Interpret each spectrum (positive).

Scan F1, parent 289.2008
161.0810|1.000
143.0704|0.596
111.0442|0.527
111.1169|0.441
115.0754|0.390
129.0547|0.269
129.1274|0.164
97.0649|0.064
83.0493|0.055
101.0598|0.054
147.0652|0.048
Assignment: Likely formula C15H28O5 ([M+H]+, ion C15H29O5+). Retention time: 8.6 min.
Peak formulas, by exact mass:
- 161.0810 C7H13O4+
- 147.0652 C6H11O4+
- 143.0704 C7H11O3+
- 129.1274 C8H17O+
- 129.0547 C6H9O3+
- 115.0754 C6H11O2+
- 111.1169 C8H15+
- 111.0442 C6H7O2+
- 101.0598 C5H9O2+
- 97.0649 C6H9O+
- 83.0493 C5H7O+
Possible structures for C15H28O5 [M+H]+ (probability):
- O=C(O)CCCCCC(=O)OCCCCCCCCO (in silico): 9%
- COC(=O)CCCCC(=O)OCCCCCCCCO (in silico): 6%
- not listed: 85%

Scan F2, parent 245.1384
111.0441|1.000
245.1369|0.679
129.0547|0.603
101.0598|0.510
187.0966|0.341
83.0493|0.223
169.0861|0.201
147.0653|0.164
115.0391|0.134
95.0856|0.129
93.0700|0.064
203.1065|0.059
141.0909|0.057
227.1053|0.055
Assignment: Unassigned. Retention time: 8.2 min.

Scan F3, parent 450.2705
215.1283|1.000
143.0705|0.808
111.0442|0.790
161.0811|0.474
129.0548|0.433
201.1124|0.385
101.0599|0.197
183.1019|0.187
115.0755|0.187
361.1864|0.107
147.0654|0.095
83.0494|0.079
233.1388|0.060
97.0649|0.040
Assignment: Likely formula C21H36O9 ([M+NH4]+, ion C21H40NO9+). Retention time: 8.8 min.
Peak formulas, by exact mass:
- 361.1864 C17H29O8+ loss of C4H11NO
- 233.1388 C11H21O5+
- 215.1283 C11H19O4+
- 201.1124 C10H17O4+
- 183.1019 C10H15O3+
- 161.0811 C7H13O4+
- 147.0654 C6H11O4+
- 143.0705 C7H11O3+
- 129.0548 C6H9O3+
- 115.0755 C6H11O2+
- 111.0442 C6H7O2+
- 101.0599 C5H9O2+
- 97.0649 C6H9O+
- 83.0494 C5H7O+

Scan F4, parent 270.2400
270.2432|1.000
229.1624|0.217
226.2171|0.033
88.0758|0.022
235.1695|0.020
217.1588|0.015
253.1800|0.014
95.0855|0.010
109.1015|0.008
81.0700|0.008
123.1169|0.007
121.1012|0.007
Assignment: Unknown. Retention time: 8.9 min.

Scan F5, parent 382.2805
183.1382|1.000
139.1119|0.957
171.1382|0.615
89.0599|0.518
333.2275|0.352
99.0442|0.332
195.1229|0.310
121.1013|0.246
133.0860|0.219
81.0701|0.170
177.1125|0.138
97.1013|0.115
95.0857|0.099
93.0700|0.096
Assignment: Likely formula C18H36O7 ([M+NH4]+, ion C18H40NO7+). Retention time: 8.3 min.
Peak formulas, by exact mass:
- 333.2275 C17H33O6+ loss of CH7NO
- 195.1229 C8H19O5+
- 183.1382 C11H19O2+
- 177.1125 C8H17O4+
- 171.1382 C10H19O2+
- 139.1119 C9H15O+
- 133.0860 C6H13O3+
- 121.1013 C9H13+
- 99.0442 C5H7O2+
- 97.1013 C7H13+
- 95.0857 C7H11+
- 93.0700 C7H9+
- 89.0599 C4H9O2+
- 81.0701 C6H9+

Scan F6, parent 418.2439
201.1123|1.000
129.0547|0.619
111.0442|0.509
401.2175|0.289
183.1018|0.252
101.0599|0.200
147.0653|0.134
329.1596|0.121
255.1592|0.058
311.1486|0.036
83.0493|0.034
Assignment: Composition C20H36NO8+; not identified further. Retention time: 9.5 min.
Peak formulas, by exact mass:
- 401.2175 C20H33O8+ loss of NH3
- 329.1596 C16H25O7+ loss of C4H11NO
- 255.1592 C14H23O4+
- 201.1123 C10H17O4+
- 183.1018 C10H15O3+
- 147.0653 C6H11O4+
- 129.0547 C6H9O3+
- 111.0442 C6H7O2+
- 101.0599 C5H9O2+

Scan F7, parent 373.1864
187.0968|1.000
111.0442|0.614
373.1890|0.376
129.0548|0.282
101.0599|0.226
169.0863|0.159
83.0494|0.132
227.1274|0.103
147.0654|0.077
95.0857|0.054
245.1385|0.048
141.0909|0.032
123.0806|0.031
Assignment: Composition C18H29O8+; not identified further. Retention time: 9.1 min.
Peak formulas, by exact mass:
- 373.1890 C18H29O8+ (precursor)
- 245.1385 C12H21O5+
- 227.1274 C12H19O4+
- 187.0968 C9H15O4+
- 169.0863 C9H13O3+
- 147.0654 C6H11O4+
- 129.0548 C6H9O3+
- 111.0442 C6H7O2+
- 101.0599 C5H9O2+
- 95.0857 C7H11+
- 83.0494 C5H7O+

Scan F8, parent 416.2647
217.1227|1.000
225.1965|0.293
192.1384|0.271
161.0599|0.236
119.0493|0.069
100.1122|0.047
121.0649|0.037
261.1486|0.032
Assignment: No annotation. Retention time: 8.5 min.

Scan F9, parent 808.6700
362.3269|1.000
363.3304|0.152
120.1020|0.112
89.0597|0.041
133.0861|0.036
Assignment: No annotation. Retention time: 9.3 min.

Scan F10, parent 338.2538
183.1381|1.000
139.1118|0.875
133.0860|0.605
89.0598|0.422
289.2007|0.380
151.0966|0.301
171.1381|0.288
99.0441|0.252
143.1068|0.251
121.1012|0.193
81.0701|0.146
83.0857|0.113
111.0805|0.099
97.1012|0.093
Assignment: Likely formula C16H32O6 ([M+NH4]+, ion C16H36NO6+). Class: Fatty Acyls. Retention time: 8.2 min.
Peak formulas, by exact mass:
- 289.2007 C15H29O5+ loss of CH7NO
- 183.1381 C11H19O2+
- 171.1381 C10H19O2+
- 151.0966 C6H15O4+
- 143.1068 C8H15O2+
- 139.1118 C9H15O+
- 133.0860 C6H13O3+
- 121.1012 C9H13+
- 111.0805 C7H11O+
- 99.0441 C5H7O2+
- 97.1012 C7H13+
- 89.0598 C4H9O2+
- 83.0857 C6H11+
- 81.0701 C6H9+

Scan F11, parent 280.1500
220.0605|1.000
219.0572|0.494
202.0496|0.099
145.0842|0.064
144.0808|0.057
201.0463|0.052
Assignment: No confident match or formula. Retention time: 8.4 min.

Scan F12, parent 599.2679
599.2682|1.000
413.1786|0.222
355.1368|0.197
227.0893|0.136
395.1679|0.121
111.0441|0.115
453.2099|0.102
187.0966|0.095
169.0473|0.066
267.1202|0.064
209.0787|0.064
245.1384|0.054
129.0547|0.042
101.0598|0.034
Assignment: Likely formula C27H44O13 ([M+Na]+, ion C27H44NaO13+). Class: Carboxylic acids and derivatives. Retention time: 8.6 min.
Peak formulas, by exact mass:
- 599.2682 C27H44NaO13+ (precursor)
- 453.2099 C21H34NaO9+
- 413.1786 C18H30NaO9+
- 395.1679 C18H28NaO8+
- 355.1368 C15H24NaO8+
- 267.1202 C12H20NaO5+
- 245.1384 C12H21O5+
- 227.0893 C9H16NaO5+
- 209.0787 C9H14NaO4+
- 187.0966 C9H15O4+
- 169.0473 C6H10NaO4+
- 129.0547 C6H9O3+
- 111.0441 C6H7O2+
- 101.0598 C5H9O2+

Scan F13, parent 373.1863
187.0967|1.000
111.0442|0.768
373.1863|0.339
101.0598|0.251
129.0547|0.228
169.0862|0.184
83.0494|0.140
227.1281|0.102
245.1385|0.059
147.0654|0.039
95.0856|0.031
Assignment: Composition C18H29O8+; not identified further. Retention time: 9.0 min.
Peak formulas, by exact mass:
- 373.1863 C18H29O8+ (precursor)
- 245.1385 C12H21O5+
- 227.1281 C12H19O4+
- 187.0967 C9H15O4+
- 169.0862 C9H13O3+
- 129.0547 C6H9O3+
- 111.0442 C6H7O2+
- 101.0598 C5H9O2+
- 83.0494 C5H7O+

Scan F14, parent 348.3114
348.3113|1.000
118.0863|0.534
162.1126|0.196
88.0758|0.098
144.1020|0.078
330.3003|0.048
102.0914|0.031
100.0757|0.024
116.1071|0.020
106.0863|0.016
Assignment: Likely formula C19H41NO4 ([M+H]+, ion C19H42NO4+). Class: Organooxygen compounds. Retention time: 9.2 min.
Peak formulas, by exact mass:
- 348.3113 C19H42NO4+ (precursor)
- 330.3003 C19H40NO3+ loss of H2O
- 162.1126 C7H16NO3+
- 144.1020 C7H14NO2+
- 118.0863 C5H12NO2+
- 102.0914 C5H12NO+
- 100.0757 C5H10NO+
- 88.0758 C4H10NO+
Possible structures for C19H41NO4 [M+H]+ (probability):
- 1-[bis(2-hydroxyethyl)amino]-3-dodecoxypropan-2-ol, CCCCCCCCCCCCOCC(O)CN(CCO)CCO: 47%
- not listed: 53%

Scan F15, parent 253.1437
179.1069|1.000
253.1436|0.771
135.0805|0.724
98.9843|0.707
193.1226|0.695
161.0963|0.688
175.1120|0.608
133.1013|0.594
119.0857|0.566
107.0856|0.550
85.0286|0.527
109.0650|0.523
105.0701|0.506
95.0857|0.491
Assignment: Composition C14H21O4+; not identified further. Retention time: 8.3 min.
Peak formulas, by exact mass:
- 253.1436 C14H21O4+ (precursor)
- 193.1226 C12H17O2+ loss of C2H4O2
- 179.1069 C11H15O2+ loss of C3H6O2
- 175.1120 C12H15O+ loss of C2H6O3
- 161.0963 C11H13O+ loss of C3H8O3
- 135.0805 C9H11O+
- 133.1013 C10H13+
- 119.0857 C9H11+
- 109.0650 C7H9O+
- 107.0856 C8H11+
- 105.0701 C8H9+
- 95.0857 C7H11+
- 85.0286 C4H5O2+

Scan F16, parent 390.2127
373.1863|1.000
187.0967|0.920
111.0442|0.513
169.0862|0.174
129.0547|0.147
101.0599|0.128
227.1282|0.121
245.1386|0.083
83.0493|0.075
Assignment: Composition C18H32NO8+; not identified further. Retention time: 9.1 min.
Peak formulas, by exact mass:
- 373.1863 C18H29O8+ loss of NH3
- 245.1386 C12H21O5+
- 227.1282 C12H19O4+
- 187.0967 C9H15O4+
- 169.0862 C9H13O3+
- 129.0547 C6H9O3+
- 111.0442 C6H7O2+
- 101.0599 C5H9O2+
- 83.0493 C5H7O+

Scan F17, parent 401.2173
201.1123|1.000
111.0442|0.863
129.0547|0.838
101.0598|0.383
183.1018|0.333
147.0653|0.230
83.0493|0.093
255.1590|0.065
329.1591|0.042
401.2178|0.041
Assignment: Composition C20H33O8+; not identified further. Retention time: 9.5 min.
Peak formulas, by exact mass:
- 401.2178 C20H33O8+ (precursor)
- 329.1591 C16H25O7+ loss of C4H8O
- 255.1590 C14H23O4+
- 201.1123 C10H17O4+
- 183.1018 C10H15O3+
- 147.0653 C6H11O4+
- 129.0547 C6H9O3+
- 111.0442 C6H7O2+
- 101.0598 C5H9O2+
- 83.0493 C5H7O+

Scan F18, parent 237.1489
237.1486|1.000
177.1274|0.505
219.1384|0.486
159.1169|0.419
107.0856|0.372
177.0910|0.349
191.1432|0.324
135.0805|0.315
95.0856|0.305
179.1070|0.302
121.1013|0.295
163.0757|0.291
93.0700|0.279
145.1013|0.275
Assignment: Likely formula C14H20O3 ([M+H]+, ion C14H21O3+). Retention time: 8.3 min.
Peak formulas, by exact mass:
- 237.1486 C14H21O3+ (precursor)
- 219.1384 C14H19O2+ loss of H2O
- 191.1432 C13H19O+ loss of CH2O2
- 179.1070 C11H15O2+ loss of C3H6O
- 177.1274 C12H17O+ loss of C2H4O2
- 177.0910 C11H13O2+ loss of C3H8O
- 163.0757 C10H11O2+ loss of C4H10O
- 159.1169 C12H15+ loss of C2H6O3
- 145.1013 C11H13+ loss of C3H8O3
- 135.0805 C9H11O+
- 121.1013 C9H13+
- 107.0856 C8H11+
- 95.0856 C7H11+
- 93.0700 C7H9+
Possible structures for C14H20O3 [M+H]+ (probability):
- CC(=O)C=C(C)C12OOC(C=C1C)CC2(C)C: 9%
- foedanolide, CCCCC1C(=O)C(C)=C(C)C12CCC(=O)O2: 4%
- not listed: 87%

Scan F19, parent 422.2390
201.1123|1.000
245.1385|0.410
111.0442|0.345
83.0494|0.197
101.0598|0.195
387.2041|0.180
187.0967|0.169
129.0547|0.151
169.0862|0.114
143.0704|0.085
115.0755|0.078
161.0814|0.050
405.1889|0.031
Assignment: Likely formula C19H32O9 ([M+NH4]+, ion C19H36NO9+). Retention time: 8.2 min.
Peak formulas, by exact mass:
- 245.1385 C12H21O5+
- 201.1123 C10H17O4+
- 187.0967 C9H15O4+
- 169.0862 C9H13O3+
- 161.0814 C7H13O4+
- 143.0704 C7H11O3+
- 129.0547 C6H9O3+
- 115.0755 C6H11O2+
- 111.0442 C6H7O2+
- 101.0598 C5H9O2+
- 83.0494 C5H7O+

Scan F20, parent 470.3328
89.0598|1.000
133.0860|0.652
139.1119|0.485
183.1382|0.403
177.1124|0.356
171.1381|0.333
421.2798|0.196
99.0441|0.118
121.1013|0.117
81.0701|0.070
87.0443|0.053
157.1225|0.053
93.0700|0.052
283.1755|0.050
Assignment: Likely formula C22H44O9 ([M+NH4]+, ion C22H48NO9+). Retention time: 8.7 min.
Peak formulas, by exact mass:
- 421.2798 C21H41O8+ loss of CH7NO
- 283.1755 C12H27O7+
- 183.1382 C11H19O2+
- 177.1124 C8H17O4+
- 171.1381 C10H19O2+
- 157.1225 C9H17O2+
- 139.1119 C9H15O+
- 133.0860 C6H13O3+
- 121.1013 C9H13+
- 99.0441 C5H7O2+
- 93.0700 C7H9+
- 89.0598 C4H9O2+
- 87.0443 C4H7O2+
- 81.0701 C6H9+

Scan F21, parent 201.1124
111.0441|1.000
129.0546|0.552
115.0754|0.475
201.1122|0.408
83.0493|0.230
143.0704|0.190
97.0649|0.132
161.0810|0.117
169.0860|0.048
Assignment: Composition C10H17O4+; not identified further. Retention time: 9.2 min.
Peak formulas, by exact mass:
- 201.1122 C10H17O4+ (precursor)
- 169.0860 C9H13O3+ loss of CH4O
- 161.0810 C7H13O4+ loss of C3H4
- 143.0704 C7H11O3+ loss of C3H6O
- 129.0546 C6H9O3+ loss of C4H8O
- 115.0754 C6H11O2+ loss of C4H6O2
- 111.0441 C6H7O2+ loss of C4H10O2
- 97.0649 C6H9O+
- 83.0493 C5H7O+

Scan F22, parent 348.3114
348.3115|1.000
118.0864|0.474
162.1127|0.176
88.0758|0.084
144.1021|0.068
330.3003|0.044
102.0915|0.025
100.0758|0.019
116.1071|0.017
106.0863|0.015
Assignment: Likely formula C19H41NO4 ([M+H]+, ion C19H42NO4+). Class: Organooxygen compounds. Retention time: 9.3 min.
Peak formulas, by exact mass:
- 348.3115 C19H42NO4+ (precursor)
- 330.3003 C19H40NO3+ loss of H2O
- 162.1127 C7H16NO3+
- 144.1021 C7H14NO2+
- 118.0864 C5H12NO2+
- 102.0915 C5H12NO+
- 100.0758 C5H10NO+
- 88.0758 C4H10NO+
Possible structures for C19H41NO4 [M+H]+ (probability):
- 1-[bis(2-hydroxyethyl)amino]-3-dodecoxypropan-2-ol, CCCCCCCCCCCCOCC(O)CN(CCO)CCO: 47%
- not listed: 53%

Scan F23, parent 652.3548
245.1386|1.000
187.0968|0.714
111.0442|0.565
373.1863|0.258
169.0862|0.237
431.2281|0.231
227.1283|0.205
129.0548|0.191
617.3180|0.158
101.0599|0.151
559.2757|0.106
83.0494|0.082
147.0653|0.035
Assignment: Likely formula C30H50O14 ([M+NH4]+, ion C30H54NO14+). Retention time: 9.0 min.
Peak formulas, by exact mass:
- 617.3180 C30H49O13+ loss of H2O + NH3
- 559.2757 C27H43O12+ loss of C3H11NO2
- 431.2281 C21H35O9+
- 373.1863 C18H29O8+
- 245.1386 C12H21O5+
- 227.1283 C12H19O4+
- 187.0968 C9H15O4+
- 169.0862 C9H13O3+
- 129.0548 C6H9O3+
- 111.0442 C6H7O2+
- 101.0599 C5H9O2+
- 83.0494 C5H7O+

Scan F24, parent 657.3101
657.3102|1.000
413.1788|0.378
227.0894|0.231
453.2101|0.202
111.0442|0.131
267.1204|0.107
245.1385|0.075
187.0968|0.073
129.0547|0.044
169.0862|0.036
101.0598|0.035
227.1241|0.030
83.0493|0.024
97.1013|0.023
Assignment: Likely formula C30H50O14 ([M+Na]+, ion C30H50NaO14+). Retention time: 9.0 min.
Peak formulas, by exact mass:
- 657.3102 C30H50NaO14+ (precursor)
- 453.2101 C21H34NaO9+
- 413.1788 C18H30NaO9+
- 267.1204 C12H20NaO5+
- 245.1385 C12H21O5+
- 227.0894 C9H16NaO5+
- 187.0968 C9H15O4+
- 169.0862 C9H13O3+
- 129.0547 C6H9O3+
- 111.0442 C6H7O2+
- 101.0598 C5H9O2+
- 97.1013 C7H13+
- 83.0493 C5H7O+

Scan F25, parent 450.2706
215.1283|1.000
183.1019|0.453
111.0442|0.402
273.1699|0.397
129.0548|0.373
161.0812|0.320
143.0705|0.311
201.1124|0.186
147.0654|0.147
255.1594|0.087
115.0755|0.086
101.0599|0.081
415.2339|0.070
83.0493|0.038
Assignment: Likely formula C21H36O9 ([M+NH4]+, ion C21H40NO9+). Retention time: 9.0 min.
Peak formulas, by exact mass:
- 415.2339 C21H35O8+ loss of H2O + NH3
- 273.1699 C14H25O5+
- 255.1594 C14H23O4+
- 215.1283 C11H19O4+
- 201.1124 C10H17O4+
- 183.1019 C10H15O3+
- 161.0812 C7H13O4+
- 147.0654 C6H11O4+
- 143.0705 C7H11O3+
- 129.0548 C6H9O3+
- 115.0755 C6H11O2+
- 111.0442 C6H7O2+
- 101.0599 C5H9O2+

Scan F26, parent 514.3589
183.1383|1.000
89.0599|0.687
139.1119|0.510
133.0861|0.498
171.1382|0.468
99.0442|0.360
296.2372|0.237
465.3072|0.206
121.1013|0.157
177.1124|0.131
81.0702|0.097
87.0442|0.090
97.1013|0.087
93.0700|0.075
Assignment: Likely formula C24H48O10 ([M+NH4]+, ion C24H52NO10+). Class: Fatty Acyls. Retention time: 8.5 min.
Peak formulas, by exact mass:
- 465.3072 C23H45O9+ loss of CH7NO
- 183.1383 C11H19O2+
- 177.1124 C8H17O4+
- 171.1382 C10H19O2+
- 139.1119 C9H15O+
- 133.0861 C6H13O3+
- 121.1013 C9H13+
- 99.0442 C5H7O2+
- 97.1013 C7H13+
- 93.0700 C7H9+
- 89.0599 C4H9O2+
- 87.0442 C4H7O2+
- 81.0702 C6H9+
Possible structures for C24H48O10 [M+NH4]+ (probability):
- COC(=O)CCCCCCCCOCCOCCOCCOCCOCCOCCOCCO (in silico): 10%
- not listed: 90%

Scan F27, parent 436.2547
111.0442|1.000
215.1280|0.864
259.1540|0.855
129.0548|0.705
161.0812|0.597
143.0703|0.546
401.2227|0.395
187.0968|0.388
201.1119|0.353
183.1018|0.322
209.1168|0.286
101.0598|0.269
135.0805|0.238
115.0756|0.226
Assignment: Likely formula C20H34O9 ([M+NH4]+, ion C20H38NO9+). Retention time: 8.7 min.
Peak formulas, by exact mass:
- 259.1540 C13H23O5+
- 215.1280 C11H19O4+
- 209.1168 C12H17O3+
- 201.1119 C10H17O4+
- 187.0968 C9H15O4+
- 183.1018 C10H15O3+
- 161.0812 C7H13O4+
- 143.0703 C7H11O3+
- 135.0805 C9H11O+
- 129.0548 C6H9O3+
- 115.0756 C6H11O2+
- 111.0442 C6H7O2+
- 101.0598 C5H9O2+

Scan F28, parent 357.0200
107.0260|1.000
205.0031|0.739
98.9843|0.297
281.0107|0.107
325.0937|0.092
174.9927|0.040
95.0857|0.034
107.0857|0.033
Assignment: No confident match or formula. Retention time: 8.9 min.

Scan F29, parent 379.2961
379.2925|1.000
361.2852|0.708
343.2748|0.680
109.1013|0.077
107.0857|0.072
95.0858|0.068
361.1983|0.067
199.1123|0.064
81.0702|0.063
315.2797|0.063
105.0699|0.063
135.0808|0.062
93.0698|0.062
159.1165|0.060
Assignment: No annotation. Retention time: 8.3 min.

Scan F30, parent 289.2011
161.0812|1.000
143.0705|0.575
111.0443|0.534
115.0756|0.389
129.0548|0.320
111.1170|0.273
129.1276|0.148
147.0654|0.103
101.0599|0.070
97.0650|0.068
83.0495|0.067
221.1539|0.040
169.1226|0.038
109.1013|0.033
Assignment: Likely formula C15H28O5 ([M+H]+, ion C15H29O5+). Retention time: 8.8 min.
Peak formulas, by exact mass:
- 161.0812 C7H13O4+
- 147.0654 C6H11O4+
- 143.0705 C7H11O3+
- 129.1276 C8H17O+
- 129.0548 C6H9O3+
- 115.0756 C6H11O2+
- 111.1170 C8H15+
- 111.0443 C6H7O2+
- 101.0599 C5H9O2+
- 97.0650 C6H9O+
- 83.0495 C5H7O+
Possible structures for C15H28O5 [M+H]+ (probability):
- O=C(O)CCCCCC(=O)OCCCCCCCCO (in silico): 9%
- COC(=O)CCCCC(=O)OCCCCCCCCO (in silico): 6%
- not listed: 85%

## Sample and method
Source given for the study: environmental samples
Acquired on: Q Exactive
Study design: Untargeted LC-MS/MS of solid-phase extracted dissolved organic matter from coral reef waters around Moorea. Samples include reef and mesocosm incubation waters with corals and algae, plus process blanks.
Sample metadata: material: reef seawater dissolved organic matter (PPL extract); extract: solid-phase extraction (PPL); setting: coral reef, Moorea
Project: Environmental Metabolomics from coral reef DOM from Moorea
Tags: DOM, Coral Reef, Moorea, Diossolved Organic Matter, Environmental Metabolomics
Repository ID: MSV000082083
